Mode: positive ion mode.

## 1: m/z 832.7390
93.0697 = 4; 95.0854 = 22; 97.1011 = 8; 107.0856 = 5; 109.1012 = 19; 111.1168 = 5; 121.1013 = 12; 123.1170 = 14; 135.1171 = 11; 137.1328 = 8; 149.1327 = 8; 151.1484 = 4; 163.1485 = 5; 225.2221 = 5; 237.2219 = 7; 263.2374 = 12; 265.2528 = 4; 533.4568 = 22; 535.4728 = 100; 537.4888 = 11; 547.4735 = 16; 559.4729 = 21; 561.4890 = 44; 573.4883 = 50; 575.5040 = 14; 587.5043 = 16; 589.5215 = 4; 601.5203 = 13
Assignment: [M+NH4]+ of TG 49:3, C52H94O6 (rule-based lipid annotation). Sum composition; the individual chains are not resolved. Eluted at 27.0 min.
Assigned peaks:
m/z 93.0697 C7H9+
m/z 95.0854 C7H11+
m/z 97.1011 C7H13+
m/z 107.0856 C8H11+
m/z 109.1012 C8H13+
m/z 111.1168 C8H15+
m/z 121.1013 C9H13+
m/z 123.1170 C9H15+
m/z 135.1171 C10H15+
m/z 137.1328 C10H17+
m/z 149.1327 C11H17+
m/z 163.1485 C12H19+
m/z 225.2221 C15H29O+
m/z 237.2219 C16H29O+
m/z 263.2374 C18H31O+
m/z 533.4568 C34H61O4+
m/z 535.4728 C34H63O4+
m/z 537.4888 C34H65O4+
m/z 547.4735 C35H63O4+
m/z 559.4729 C36H63O4+
m/z 561.4890 C36H65O4+
m/z 573.4883 C37H65O4+
m/z 575.5040 C37H67O4+
m/z 587.5043 C38H67O4+
m/z 589.5215 C38H69O4+
m/z 601.5203 C39H69O4+

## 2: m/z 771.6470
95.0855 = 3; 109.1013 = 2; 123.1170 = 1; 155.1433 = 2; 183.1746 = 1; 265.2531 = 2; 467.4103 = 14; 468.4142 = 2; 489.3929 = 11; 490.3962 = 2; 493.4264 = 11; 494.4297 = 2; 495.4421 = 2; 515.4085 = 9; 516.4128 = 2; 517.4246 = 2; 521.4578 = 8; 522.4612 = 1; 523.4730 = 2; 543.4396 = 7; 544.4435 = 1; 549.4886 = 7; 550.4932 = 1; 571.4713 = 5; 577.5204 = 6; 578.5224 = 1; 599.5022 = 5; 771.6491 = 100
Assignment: Likely formula C47H88O6 ([M+Na]+, ion C47H88NaO6+). Likely class: Glycerolipids. Eluted at 26.6 min.
Assigned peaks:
m/z 95.0855 C7H11+
m/z 109.1013 C8H13+
m/z 123.1170 C9H15+
m/z 155.1433 C10H19O+
m/z 183.1746 C12H23O+
m/z 265.2531 C18H33O+
m/z 467.4103 C29H55O4+
m/z 493.4264 C31H57O4+
m/z 495.4421 C31H59O4+
m/z 515.4085 C31H56NaO4+
m/z 521.4578 C33H61O4+
m/z 523.4730 C33H63O4+
m/z 543.4396 C33H60NaO4+
m/z 549.4886 C35H65O4+
m/z 571.4713 C35H64NaO4+
m/z 577.5204 C37H69O4+
m/z 599.5022 C37H68NaO4+
m/z 771.6491 C47H88NaO6+ (precursor)

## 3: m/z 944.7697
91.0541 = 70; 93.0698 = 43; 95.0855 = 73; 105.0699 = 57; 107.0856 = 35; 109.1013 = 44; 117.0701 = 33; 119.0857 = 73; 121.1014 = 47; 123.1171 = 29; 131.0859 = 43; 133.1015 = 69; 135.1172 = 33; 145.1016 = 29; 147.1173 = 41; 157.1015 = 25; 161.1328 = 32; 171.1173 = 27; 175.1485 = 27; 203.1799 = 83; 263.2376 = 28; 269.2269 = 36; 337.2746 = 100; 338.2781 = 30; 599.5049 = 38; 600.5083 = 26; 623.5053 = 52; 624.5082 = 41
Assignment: Lipid: TG 58:10 (C61H98O6, [M+NH4]+). Eluted at 26.6 min.
Assigned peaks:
m/z 91.0541 C7H7+
m/z 93.0698 C7H9+
m/z 95.0855 C7H11+
m/z 105.0699 C8H9+
m/z 107.0856 C8H11+
m/z 109.1013 C8H13+
m/z 117.0701 C9H9+
m/z 119.0857 C9H11+
m/z 121.1014 C9H13+
m/z 123.1171 C9H15+
m/z 131.0859 C10H11+
m/z 133.1015 C10H13+
m/z 135.1172 C10H15+
m/z 145.1016 C11H13+
m/z 147.1173 C11H15+
m/z 157.1015 C12H13+
m/z 161.1328 C12H17+
m/z 171.1173 C13H15+
m/z 175.1485 C13H19+
m/z 203.1799 C15H23+
m/z 263.2376 C18H31O+
m/z 269.2269 C20H29+
m/z 337.2746 C21H37O3+
m/z 599.5049 C39H67O4+
m/z 623.5053 C41H67O4+

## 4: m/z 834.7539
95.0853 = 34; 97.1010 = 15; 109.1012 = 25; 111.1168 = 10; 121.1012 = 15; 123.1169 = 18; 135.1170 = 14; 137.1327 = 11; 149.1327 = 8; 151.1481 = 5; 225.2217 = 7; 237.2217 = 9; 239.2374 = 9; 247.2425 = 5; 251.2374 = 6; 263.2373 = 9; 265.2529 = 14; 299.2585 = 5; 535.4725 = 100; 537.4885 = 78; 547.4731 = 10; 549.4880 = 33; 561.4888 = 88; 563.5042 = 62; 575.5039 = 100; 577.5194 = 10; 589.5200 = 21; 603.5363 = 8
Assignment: [M+NH4]+ of TG 49:2, C52H96O6 (rule-based lipid annotation). Sum composition; the individual chains are not resolved. Eluted at 27.4 min.
Assigned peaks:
m/z 95.0853 C7H11+
m/z 97.1010 C7H13+
m/z 109.1012 C8H13+
m/z 111.1168 C8H15+
m/z 121.1012 C9H13+
m/z 123.1169 C9H15+
m/z 135.1170 C10H15+
m/z 137.1327 C10H17+
m/z 149.1327 C11H17+
m/z 151.1481 C11H19+
m/z 225.2217 C15H29O+
m/z 237.2217 C16H29O+
m/z 239.2374 C16H31O+
m/z 247.2425 C18H31+
m/z 251.2374 C17H31O+
m/z 263.2373 C18H31O+
m/z 265.2529 C18H33O+
m/z 299.2585 C18H35O3+
m/z 535.4725 C34H63O4+
m/z 537.4885 C34H65O4+
m/z 547.4731 C35H63O4+
m/z 549.4880 C35H65O4+
m/z 561.4888 C36H65O4+
m/z 563.5042 C36H67O4+
m/z 575.5039 C37H67O4+
m/z 577.5194 C37H69O4+
m/z 589.5200 C38H69O4+
m/z 603.5363 C39H71O4+

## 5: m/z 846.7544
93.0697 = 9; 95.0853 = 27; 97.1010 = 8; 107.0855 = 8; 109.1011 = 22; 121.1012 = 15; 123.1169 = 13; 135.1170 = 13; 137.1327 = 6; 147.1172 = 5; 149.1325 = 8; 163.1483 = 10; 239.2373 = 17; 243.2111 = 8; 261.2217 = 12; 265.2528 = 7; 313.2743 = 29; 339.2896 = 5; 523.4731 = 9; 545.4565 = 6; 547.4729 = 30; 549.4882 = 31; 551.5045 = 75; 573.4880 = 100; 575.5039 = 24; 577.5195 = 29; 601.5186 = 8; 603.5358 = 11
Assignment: Level 3: TG 50:3 | C53H96O6 | [M+NH4]+. Eluted at 27.5 min.
Assigned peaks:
m/z 93.0697 C7H9+
m/z 95.0853 C7H11+
m/z 97.1010 C7H13+
m/z 107.0855 C8H11+
m/z 109.1011 C8H13+
m/z 121.1012 C9H13+
m/z 123.1169 C9H15+
m/z 135.1170 C10H15+
m/z 137.1327 C10H17+
m/z 147.1172 C11H15+
m/z 149.1325 C11H17+
m/z 163.1483 C12H19+
m/z 239.2373 C16H31O+
m/z 243.2111 C18H27+
m/z 261.2217 C18H29O+
m/z 265.2528 C18H33O+
m/z 313.2743 C19H37O3+
m/z 339.2896 C21H39O3+
m/z 523.4731 C33H63O4+
m/z 545.4565 C35H61O4+
m/z 547.4729 C35H63O4+
m/z 549.4882 C35H65O4+
m/z 551.5045 C35H67O4+
m/z 573.4880 C37H65O4+
m/z 575.5039 C37H67O4+
m/z 577.5195 C37H69O4+
m/z 601.5186 C39H69O4+
m/z 603.5358 C39H71O4+

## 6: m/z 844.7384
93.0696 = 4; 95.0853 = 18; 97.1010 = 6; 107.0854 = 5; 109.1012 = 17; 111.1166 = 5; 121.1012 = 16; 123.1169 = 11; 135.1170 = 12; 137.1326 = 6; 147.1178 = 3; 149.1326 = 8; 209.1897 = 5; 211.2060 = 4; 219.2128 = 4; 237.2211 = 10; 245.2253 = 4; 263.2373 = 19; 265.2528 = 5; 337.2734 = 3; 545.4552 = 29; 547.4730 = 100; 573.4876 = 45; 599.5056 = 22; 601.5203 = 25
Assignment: Lipid: TG 50:4 (C53H94O6, [M+NH4]+). Eluted at 26.7 min.
Assigned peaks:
m/z 95.0853 C7H11+
m/z 97.1010 C7H13+
m/z 107.0854 C8H11+
m/z 109.1012 C8H13+
m/z 111.1166 C8H15+
m/z 121.1012 C9H13+
m/z 123.1169 C9H15+
m/z 135.1170 C10H15+
m/z 137.1326 C10H17+
m/z 149.1326 C11H17+
m/z 209.1897 C14H25O+
m/z 237.2211 C16H29O+
m/z 263.2373 C18H31O+
m/z 265.2528 C18H33O+
m/z 545.4552 C35H61O4+
m/z 547.4730 C35H63O4+
m/z 573.4876 C37H65O4+
m/z 599.5056 C39H67O4+
m/z 601.5203 C39H69O4+

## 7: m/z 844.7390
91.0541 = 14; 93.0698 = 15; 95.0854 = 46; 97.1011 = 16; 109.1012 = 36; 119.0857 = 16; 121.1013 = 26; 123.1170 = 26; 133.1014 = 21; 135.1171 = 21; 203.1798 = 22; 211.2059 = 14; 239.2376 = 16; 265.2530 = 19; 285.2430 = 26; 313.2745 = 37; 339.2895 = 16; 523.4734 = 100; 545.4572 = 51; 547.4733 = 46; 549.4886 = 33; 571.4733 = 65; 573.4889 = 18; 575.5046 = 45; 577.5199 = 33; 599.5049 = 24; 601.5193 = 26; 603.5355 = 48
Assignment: Level 3: TG 50:4 | C53H94O6 | [M+NH4]+. Sum composition; the individual chains are not resolved. Eluted at 27.1 min.
Assigned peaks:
m/z 91.0541 C7H7+
m/z 93.0698 C7H9+
m/z 95.0854 C7H11+
m/z 97.1011 C7H13+
m/z 109.1012 C8H13+
m/z 119.0857 C9H11+
m/z 121.1013 C9H13+
m/z 123.1170 C9H15+
m/z 133.1014 C10H13+
m/z 135.1171 C10H15+
m/z 203.1798 C15H23+
m/z 211.2059 C14H27O+
m/z 239.2376 C16H31O+
m/z 265.2530 C18H33O+
m/z 285.2430 C17H33O3+
m/z 313.2745 C19H37O3+
m/z 339.2895 C21H39O3+
m/z 523.4734 C33H63O4+
m/z 545.4572 C35H61O4+
m/z 547.4733 C35H63O4+
m/z 549.4886 C35H65O4+
m/z 571.4733 C37H63O4+
m/z 573.4889 C37H65O4+
m/z 575.5046 C37H67O4+
m/z 577.5199 C37H69O4+
m/z 599.5049 C39H67O4+
m/z 601.5193 C39H69O4+
m/z 603.5355 C39H71O4+

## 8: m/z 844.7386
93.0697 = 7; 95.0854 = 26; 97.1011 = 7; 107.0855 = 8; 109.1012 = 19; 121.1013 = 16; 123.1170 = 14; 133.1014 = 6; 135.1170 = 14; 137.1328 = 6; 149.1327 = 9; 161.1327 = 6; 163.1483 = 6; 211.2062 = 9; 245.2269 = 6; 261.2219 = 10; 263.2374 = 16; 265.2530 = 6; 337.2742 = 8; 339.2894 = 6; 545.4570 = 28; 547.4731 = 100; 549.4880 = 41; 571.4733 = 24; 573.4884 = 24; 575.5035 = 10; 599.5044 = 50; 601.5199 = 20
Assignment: Lipid: TG 50:4 (C53H94O6, [M+NH4]+). Only the total of carbons and double bonds is known. Eluted at 26.9 min.
Assigned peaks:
m/z 93.0697 C7H9+
m/z 95.0854 C7H11+
m/z 97.1011 C7H13+
m/z 107.0855 C8H11+
m/z 109.1012 C8H13+
m/z 121.1013 C9H13+
m/z 123.1170 C9H15+
m/z 133.1014 C10H13+
m/z 135.1170 C10H15+
m/z 137.1328 C10H17+
m/z 149.1327 C11H17+
m/z 161.1327 C12H17+
m/z 163.1483 C12H19+
m/z 211.2062 C14H27O+
m/z 245.2269 C18H29+
m/z 261.2219 C18H29O+
m/z 263.2374 C18H31O+
m/z 265.2530 C18H33O+
m/z 337.2742 C21H37O3+
m/z 339.2894 C21H39O3+
m/z 545.4570 C35H61O4+
m/z 547.4731 C35H63O4+
m/z 549.4880 C35H65O4+
m/z 571.4733 C37H63O4+
m/z 573.4884 C37H65O4+
m/z 575.5035 C37H67O4+
m/z 599.5044 C39H67O4+
m/z 601.5199 C39H69O4+

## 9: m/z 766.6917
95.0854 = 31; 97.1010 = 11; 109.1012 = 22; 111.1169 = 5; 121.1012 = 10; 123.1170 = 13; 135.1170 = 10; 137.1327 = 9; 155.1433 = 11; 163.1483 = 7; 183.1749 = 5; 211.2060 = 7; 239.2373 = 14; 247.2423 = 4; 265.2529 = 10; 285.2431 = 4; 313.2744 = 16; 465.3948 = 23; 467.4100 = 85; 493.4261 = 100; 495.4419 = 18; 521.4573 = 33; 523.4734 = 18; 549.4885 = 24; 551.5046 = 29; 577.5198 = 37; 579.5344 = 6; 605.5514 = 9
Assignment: triacylglycerol; TG 44:1; C47H88O6; [M+NH4]+. Eluted at 26.8 min.
Assigned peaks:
m/z 95.0854 C7H11+
m/z 97.1010 C7H13+
m/z 109.1012 C8H13+
m/z 111.1169 C8H15+
m/z 121.1012 C9H13+
m/z 123.1170 C9H15+
m/z 135.1170 C10H15+
m/z 137.1327 C10H17+
m/z 155.1433 C10H19O+
m/z 163.1483 C12H19+
m/z 183.1749 C12H23O+
m/z 211.2060 C14H27O+
m/z 239.2373 C16H31O+
m/z 247.2423 C18H31+
m/z 265.2529 C18H33O+
m/z 285.2431 C17H33O3+
m/z 313.2744 C19H37O3+
m/z 465.3948 C29H53O4+
m/z 467.4100 C29H55O4+
m/z 493.4261 C31H57O4+
m/z 495.4419 C31H59O4+
m/z 521.4573 C33H61O4+
m/z 523.4734 C33H63O4+
m/z 549.4885 C35H65O4+
m/z 551.5046 C35H67O4+
m/z 577.5198 C37H69O4+
m/z 579.5344 C37H71O4+
m/z 605.5514 C39H73O4+

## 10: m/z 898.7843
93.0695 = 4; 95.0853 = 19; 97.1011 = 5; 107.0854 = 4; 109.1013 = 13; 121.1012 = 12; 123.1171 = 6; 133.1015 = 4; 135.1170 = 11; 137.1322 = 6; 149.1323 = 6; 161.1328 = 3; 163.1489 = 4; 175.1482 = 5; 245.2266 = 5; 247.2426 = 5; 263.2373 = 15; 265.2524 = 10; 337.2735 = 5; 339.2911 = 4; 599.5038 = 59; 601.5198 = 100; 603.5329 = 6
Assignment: [M+NH4]+ of TG 54:5, C57H100O6 (rule-based lipid annotation). Eluted at 27.4 min.
Assigned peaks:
m/z 93.0695 C7H9+
m/z 95.0853 C7H11+
m/z 97.1011 C7H13+
m/z 107.0854 C8H11+
m/z 109.1013 C8H13+
m/z 121.1012 C9H13+
m/z 123.1171 C9H15+
m/z 133.1015 C10H13+
m/z 135.1170 C10H15+
m/z 137.1322 C10H17+
m/z 149.1323 C11H17+
m/z 163.1489 C12H19+
m/z 175.1482 C13H19+
m/z 245.2266 C18H29+
m/z 247.2426 C18H31+
m/z 263.2373 C18H31O+
m/z 265.2524 C18H33O+
m/z 337.2735 C21H37O3+
m/z 599.5038 C39H67O4+
m/z 601.5198 C39H69O4+
m/z 603.5329 C39H71O4+

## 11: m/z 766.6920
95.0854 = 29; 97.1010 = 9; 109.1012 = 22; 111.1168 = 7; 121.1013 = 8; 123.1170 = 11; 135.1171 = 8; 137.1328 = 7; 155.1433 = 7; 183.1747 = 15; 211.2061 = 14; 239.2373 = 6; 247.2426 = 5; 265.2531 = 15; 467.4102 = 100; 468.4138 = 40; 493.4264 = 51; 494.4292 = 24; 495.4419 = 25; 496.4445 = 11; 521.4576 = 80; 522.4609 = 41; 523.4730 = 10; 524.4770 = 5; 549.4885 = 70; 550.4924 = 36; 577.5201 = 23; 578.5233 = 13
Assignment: Lipid: TG 44:1 (C47H88O6, [M+NH4]+). Sum composition; the individual chains are not resolved. Eluted at 26.6 min.
Assigned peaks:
m/z 95.0854 C7H11+
m/z 97.1010 C7H13+
m/z 109.1012 C8H13+
m/z 111.1168 C8H15+
m/z 121.1013 C9H13+
m/z 123.1170 C9H15+
m/z 135.1171 C10H15+
m/z 137.1328 C10H17+
m/z 155.1433 C10H19O+
m/z 183.1747 C12H23O+
m/z 211.2061 C14H27O+
m/z 239.2373 C16H31O+
m/z 247.2426 C18H31+
m/z 265.2531 C18H33O+
m/z 467.4102 C29H55O4+
m/z 493.4264 C31H57O4+
m/z 495.4419 C31H59O4+
m/z 521.4576 C33H61O4+
m/z 523.4730 C33H63O4+
m/z 549.4885 C35H65O4+
m/z 577.5201 C37H69O4+

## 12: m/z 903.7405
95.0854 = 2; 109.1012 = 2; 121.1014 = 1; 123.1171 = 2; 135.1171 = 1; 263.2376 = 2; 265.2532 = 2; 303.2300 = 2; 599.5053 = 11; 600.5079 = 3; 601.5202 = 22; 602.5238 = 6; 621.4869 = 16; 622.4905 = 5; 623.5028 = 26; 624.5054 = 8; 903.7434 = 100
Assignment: Likely formula C57H100O6 ([M+Na]+, ion C57H100NaO6+). Likely class: Glycerolipids. Eluted at 27.3 min.
Assigned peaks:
m/z 95.0854 C7H11+
m/z 109.1012 C8H13+
m/z 121.1014 C9H13+
m/z 123.1171 C9H15+
m/z 135.1171 C10H15+
m/z 263.2376 C18H31O+
m/z 265.2532 C18H33O+
m/z 303.2300 C18H32NaO2+
m/z 599.5053 C39H67O4+
m/z 601.5202 C39H69O4+
m/z 903.7434 C57H100NaO6+ (precursor)

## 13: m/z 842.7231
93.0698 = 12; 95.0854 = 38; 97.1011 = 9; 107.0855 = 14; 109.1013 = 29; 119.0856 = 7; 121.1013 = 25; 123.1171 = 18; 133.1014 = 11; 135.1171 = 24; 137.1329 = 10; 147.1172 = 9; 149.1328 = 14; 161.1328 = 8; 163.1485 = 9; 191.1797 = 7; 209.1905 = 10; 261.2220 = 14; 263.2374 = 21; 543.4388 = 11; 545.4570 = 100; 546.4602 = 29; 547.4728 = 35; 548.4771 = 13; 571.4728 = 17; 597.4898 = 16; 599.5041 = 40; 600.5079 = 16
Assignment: [M+NH4]+ of TG 50:5, C53H92O6 (rule-based lipid annotation). Eluted at 26.3 min.
Assigned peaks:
m/z 93.0698 C7H9+
m/z 95.0854 C7H11+
m/z 97.1011 C7H13+
m/z 107.0855 C8H11+
m/z 109.1013 C8H13+
m/z 119.0856 C9H11+
m/z 121.1013 C9H13+
m/z 123.1171 C9H15+
m/z 133.1014 C10H13+
m/z 135.1171 C10H15+
m/z 137.1329 C10H17+
m/z 147.1172 C11H15+
m/z 149.1328 C11H17+
m/z 161.1328 C12H17+
m/z 163.1485 C12H19+
m/z 191.1797 C14H23+
m/z 209.1905 C14H25O+
m/z 261.2220 C18H29O+
m/z 263.2374 C18H31O+
m/z 545.4570 C35H61O4+
m/z 547.4728 C35H63O4+
m/z 571.4728 C37H63O4+
m/z 597.4898 C39H65O4+
m/z 599.5041 C39H67O4+

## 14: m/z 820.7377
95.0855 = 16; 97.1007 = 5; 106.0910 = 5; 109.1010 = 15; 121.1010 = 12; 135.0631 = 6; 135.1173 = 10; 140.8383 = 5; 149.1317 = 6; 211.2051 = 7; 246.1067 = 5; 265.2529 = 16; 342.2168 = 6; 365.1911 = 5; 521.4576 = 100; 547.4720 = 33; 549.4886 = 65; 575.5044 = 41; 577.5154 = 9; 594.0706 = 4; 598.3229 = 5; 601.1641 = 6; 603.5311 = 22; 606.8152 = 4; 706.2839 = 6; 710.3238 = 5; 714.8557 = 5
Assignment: triacylglycerol; TG 48:2; C51H94O6; [M+NH4]+. Eluted at 27.1 min.
Assigned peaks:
m/z 95.0855 C7H11+
m/z 97.1007 C7H13+
m/z 109.1010 C8H13+
m/z 121.1010 C9H13+
m/z 135.1173 C10H15+
m/z 149.1317 C11H17+
m/z 211.2051 C14H27O+
m/z 265.2529 C18H33O+
m/z 521.4576 C33H61O4+
m/z 547.4720 C35H63O4+
m/z 549.4886 C35H65O4+
m/z 575.5044 C37H67O4+

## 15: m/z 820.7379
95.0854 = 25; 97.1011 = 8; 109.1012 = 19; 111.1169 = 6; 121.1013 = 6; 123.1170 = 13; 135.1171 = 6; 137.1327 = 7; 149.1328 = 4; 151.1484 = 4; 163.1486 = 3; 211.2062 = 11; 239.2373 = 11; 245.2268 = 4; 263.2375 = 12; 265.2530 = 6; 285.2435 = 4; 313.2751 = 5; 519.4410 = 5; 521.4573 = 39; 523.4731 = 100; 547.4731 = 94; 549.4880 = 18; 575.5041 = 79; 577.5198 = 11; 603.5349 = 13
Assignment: Lipid: TG 48:2 (C51H94O6, [M+NH4]+). Only the total of carbons and double bonds is known. Eluted at 27.3 min.
Assigned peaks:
m/z 95.0854 C7H11+
m/z 97.1011 C7H13+
m/z 109.1012 C8H13+
m/z 111.1169 C8H15+
m/z 121.1013 C9H13+
m/z 123.1170 C9H15+
m/z 135.1171 C10H15+
m/z 137.1327 C10H17+
m/z 149.1328 C11H17+
m/z 211.2062 C14H27O+
m/z 239.2373 C16H31O+
m/z 245.2268 C18H29+
m/z 263.2375 C18H31O+
m/z 265.2530 C18H33O+
m/z 313.2751 C19H37O3+
m/z 519.4410 C33H59O4+
m/z 521.4573 C33H61O4+
m/z 523.4731 C33H63O4+
m/z 547.4731 C35H63O4+
m/z 549.4880 C35H65O4+
m/z 575.5041 C37H67O4+
m/z 577.5198 C37H69O4+
m/z 603.5349 C39H71O4+

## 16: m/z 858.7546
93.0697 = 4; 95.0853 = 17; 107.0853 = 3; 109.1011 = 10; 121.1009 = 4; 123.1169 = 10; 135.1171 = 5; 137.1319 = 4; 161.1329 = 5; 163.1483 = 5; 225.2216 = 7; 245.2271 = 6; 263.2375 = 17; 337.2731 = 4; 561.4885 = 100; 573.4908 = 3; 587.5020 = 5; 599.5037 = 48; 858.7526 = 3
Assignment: Lipid: TG 51:4 (C54H96O6, [M+NH4]+). Eluted at 27.0 min.
Assigned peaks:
m/z 93.0697 C7H9+
m/z 95.0853 C7H11+
m/z 109.1011 C8H13+
m/z 121.1009 C9H13+
m/z 123.1169 C9H15+
m/z 135.1171 C10H15+
m/z 137.1319 C10H17+
m/z 161.1329 C12H17+
m/z 163.1483 C12H19+
m/z 225.2216 C15H29O+
m/z 245.2271 C18H29+
m/z 263.2375 C18H31O+
m/z 561.4885 C36H65O4+
m/z 587.5020 C38H67O4+
m/z 599.5037 C39H67O4+
m/z 858.7526 C54H100NO6+ (precursor)

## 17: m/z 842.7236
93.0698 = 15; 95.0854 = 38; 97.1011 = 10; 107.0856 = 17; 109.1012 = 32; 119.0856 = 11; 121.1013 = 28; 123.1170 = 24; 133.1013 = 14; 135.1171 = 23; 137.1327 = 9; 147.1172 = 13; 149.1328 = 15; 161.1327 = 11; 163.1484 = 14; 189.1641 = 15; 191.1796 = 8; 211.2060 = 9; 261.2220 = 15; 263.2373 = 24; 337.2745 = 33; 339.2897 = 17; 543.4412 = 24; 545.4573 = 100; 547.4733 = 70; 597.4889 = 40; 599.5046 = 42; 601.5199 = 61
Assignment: Level 3: TG 50:5 | C53H92O6 | [M+NH4]+. Only the total of carbons and double bonds is known. Eluted at 26.4 min.
Assigned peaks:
m/z 93.0698 C7H9+
m/z 95.0854 C7H11+
m/z 97.1011 C7H13+
m/z 107.0856 C8H11+
m/z 109.1012 C8H13+
m/z 119.0856 C9H11+
m/z 121.1013 C9H13+
m/z 123.1170 C9H15+
m/z 133.1013 C10H13+
m/z 135.1171 C10H15+
m/z 137.1327 C10H17+
m/z 147.1172 C11H15+
m/z 149.1328 C11H17+
m/z 161.1327 C12H17+
m/z 163.1484 C12H19+
m/z 189.1641 C14H21+
m/z 191.1796 C14H23+
m/z 211.2060 C14H27O+
m/z 261.2220 C18H29O+
m/z 263.2373 C18H31O+
m/z 337.2745 C21H37O3+
m/z 339.2897 C21H39O3+
m/z 543.4412 C35H59O4+
m/z 545.4573 C35H61O4+
m/z 547.4733 C35H63O4+
m/z 597.4889 C39H65O4+
m/z 599.5046 C39H67O4+
m/z 601.5199 C39H69O4+

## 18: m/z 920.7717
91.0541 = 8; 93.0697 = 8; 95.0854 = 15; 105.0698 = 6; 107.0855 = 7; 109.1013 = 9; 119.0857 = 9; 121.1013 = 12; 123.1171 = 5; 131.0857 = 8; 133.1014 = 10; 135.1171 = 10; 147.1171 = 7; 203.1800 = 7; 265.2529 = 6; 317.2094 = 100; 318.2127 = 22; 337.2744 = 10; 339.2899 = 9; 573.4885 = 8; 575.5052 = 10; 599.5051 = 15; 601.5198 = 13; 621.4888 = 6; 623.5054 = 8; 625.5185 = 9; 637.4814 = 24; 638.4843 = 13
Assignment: Level 3: C59H98O6 | [M+NH4]+ | TG 56:8 or isomer. Compound class: triacylglycerol. Eluted at 26.9 min.
Assigned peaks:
m/z 91.0541 C7H7+
m/z 93.0697 C7H9+
m/z 95.0854 C7H11+
m/z 105.0698 C8H9+
m/z 107.0855 C8H11+
m/z 109.1013 C8H13+
m/z 119.0857 C9H11+
m/z 121.1013 C9H13+
m/z 123.1171 C9H15+
m/z 131.0857 C10H11+
m/z 133.1014 C10H13+
m/z 135.1171 C10H15+
m/z 147.1171 C11H15+
m/z 203.1800 C15H23+
m/z 265.2529 C18H33O+
m/z 337.2744 C21H37O3+
m/z 339.2899 C21H39O3+
m/z 573.4885 C37H65O4+
m/z 599.5051 C39H67O4+
m/z 601.5198 C39H69O4+
m/z 621.4888 C41H65O4+
m/z 623.5054 C41H67O4+
m/z 625.5185 C41H69O4+

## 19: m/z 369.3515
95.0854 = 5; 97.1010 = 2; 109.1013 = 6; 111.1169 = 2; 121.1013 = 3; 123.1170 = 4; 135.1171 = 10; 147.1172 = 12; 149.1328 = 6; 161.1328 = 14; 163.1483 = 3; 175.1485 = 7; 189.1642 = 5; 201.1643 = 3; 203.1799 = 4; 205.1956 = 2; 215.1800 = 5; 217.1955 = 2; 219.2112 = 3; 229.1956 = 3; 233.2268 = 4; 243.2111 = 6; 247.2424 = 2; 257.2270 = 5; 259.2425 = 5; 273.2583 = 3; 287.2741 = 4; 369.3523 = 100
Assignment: Composition C27H45+; not identified further. Likely class: Steroids and steroid derivatives. Eluted at 27.1 min.
Assigned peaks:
m/z 95.0854 C7H11+
m/z 97.1010 C7H13+
m/z 109.1013 C8H13+
m/z 111.1169 C8H15+
m/z 121.1013 C9H13+
m/z 123.1170 C9H15+
m/z 135.1171 C10H15+
m/z 147.1172 C11H15+
m/z 149.1328 C11H17+
m/z 161.1328 C12H17+
m/z 163.1483 C12H19+
m/z 175.1485 C13H19+
m/z 189.1642 C14H21+
m/z 201.1643 C15H21+
m/z 203.1799 C15H23+
m/z 205.1956 C15H25+
m/z 215.1800 C16H23+
m/z 217.1955 C16H25+
m/z 219.2112 C16H27+
m/z 229.1956 C17H25+
m/z 233.2268 C17H29+
m/z 243.2111 C18H27+
m/z 247.2424 C18H31+
m/z 257.2270 C19H29+
m/z 259.2425 C19H31+
m/z 273.2583 C20H33+
m/z 287.2741 C21H35+
m/z 369.3523 C27H45+ (precursor)

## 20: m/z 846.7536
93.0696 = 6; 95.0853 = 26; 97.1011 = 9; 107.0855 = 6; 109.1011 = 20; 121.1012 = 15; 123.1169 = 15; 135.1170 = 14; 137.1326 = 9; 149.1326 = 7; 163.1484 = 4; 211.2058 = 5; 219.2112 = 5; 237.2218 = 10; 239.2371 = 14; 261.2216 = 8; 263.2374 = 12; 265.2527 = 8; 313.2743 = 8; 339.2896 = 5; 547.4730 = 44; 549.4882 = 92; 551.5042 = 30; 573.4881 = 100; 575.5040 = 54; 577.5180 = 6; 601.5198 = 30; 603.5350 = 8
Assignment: Level 3: TG 50:3 | C53H96O6 | [M+NH4]+. Eluted at 27.4 min.
Assigned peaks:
m/z 93.0696 C7H9+
m/z 95.0853 C7H11+
m/z 97.1011 C7H13+
m/z 107.0855 C8H11+
m/z 109.1011 C8H13+
m/z 121.1012 C9H13+
m/z 123.1169 C9H15+
m/z 135.1170 C10H15+
m/z 137.1326 C10H17+
m/z 149.1326 C11H17+
m/z 163.1484 C12H19+
m/z 211.2058 C14H27O+
m/z 219.2112 C16H27+
m/z 237.2218 C16H29O+
m/z 239.2371 C16H31O+
m/z 261.2216 C18H29O+
m/z 263.2374 C18H31O+
m/z 265.2527 C18H33O+
m/z 313.2743 C19H37O3+
m/z 339.2896 C21H39O3+
m/z 547.4730 C35H63O4+
m/z 549.4882 C35H65O4+
m/z 551.5042 C35H67O4+
m/z 573.4881 C37H65O4+
m/z 575.5040 C37H67O4+
m/z 577.5180 C37H69O4+
m/z 601.5198 C39H69O4+
m/z 603.5350 C39H71O4+

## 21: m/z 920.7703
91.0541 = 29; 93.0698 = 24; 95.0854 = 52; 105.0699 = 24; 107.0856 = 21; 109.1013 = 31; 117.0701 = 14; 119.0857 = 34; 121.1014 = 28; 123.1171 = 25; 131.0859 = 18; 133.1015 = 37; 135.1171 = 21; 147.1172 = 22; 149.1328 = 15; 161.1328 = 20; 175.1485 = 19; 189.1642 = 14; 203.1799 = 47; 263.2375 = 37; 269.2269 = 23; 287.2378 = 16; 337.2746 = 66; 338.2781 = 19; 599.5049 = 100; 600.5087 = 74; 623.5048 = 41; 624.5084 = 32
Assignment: [M+NH4]+ of TG 56:8, C59H98O6 (rule-based lipid annotation). Eluted at 26.7 min.
Assigned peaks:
m/z 91.0541 C7H7+
m/z 93.0698 C7H9+
m/z 95.0854 C7H11+
m/z 105.0699 C8H9+
m/z 107.0856 C8H11+
m/z 109.1013 C8H13+
m/z 117.0701 C9H9+
m/z 119.0857 C9H11+
m/z 121.1014 C9H13+
m/z 123.1171 C9H15+
m/z 131.0859 C10H11+
m/z 133.1015 C10H13+
m/z 135.1171 C10H15+
m/z 147.1172 C11H15+
m/z 149.1328 C11H17+
m/z 161.1328 C12H17+
m/z 175.1485 C13H19+
m/z 189.1642 C14H21+
m/z 203.1799 C15H23+
m/z 263.2375 C18H31O+
m/z 269.2269 C20H29+
m/z 287.2378 C20H31O+
m/z 337.2746 C21H37O3+
m/z 599.5049 C39H67O4+
m/z 623.5048 C41H67O4+

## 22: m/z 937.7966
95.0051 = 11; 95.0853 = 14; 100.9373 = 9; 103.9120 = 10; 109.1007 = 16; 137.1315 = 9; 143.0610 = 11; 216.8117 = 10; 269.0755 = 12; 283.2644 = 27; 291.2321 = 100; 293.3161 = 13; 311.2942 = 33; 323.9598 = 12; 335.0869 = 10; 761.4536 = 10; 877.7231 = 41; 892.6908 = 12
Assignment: Composition C59H105N2O6+; not identified further. Another ion of the same compound would help confirm this. Eluted at 26.9 min.
Assigned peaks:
m/z 95.0853 C7H11+
m/z 109.1007 C8H13+
m/z 143.0610 C9H7N2+
m/z 283.2644 C18H35O2+
m/z 291.2321 C19H31O2+
m/z 311.2942 C20H39O2+

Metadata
Organism or sample type: Homo sapiens
Mass spectrometer: LTQ Velos ETD
Run details: method: LC-MS/MS lipidomics positive mode; material: blood plasma; clinical group: reference population, no known metabolic disease
Data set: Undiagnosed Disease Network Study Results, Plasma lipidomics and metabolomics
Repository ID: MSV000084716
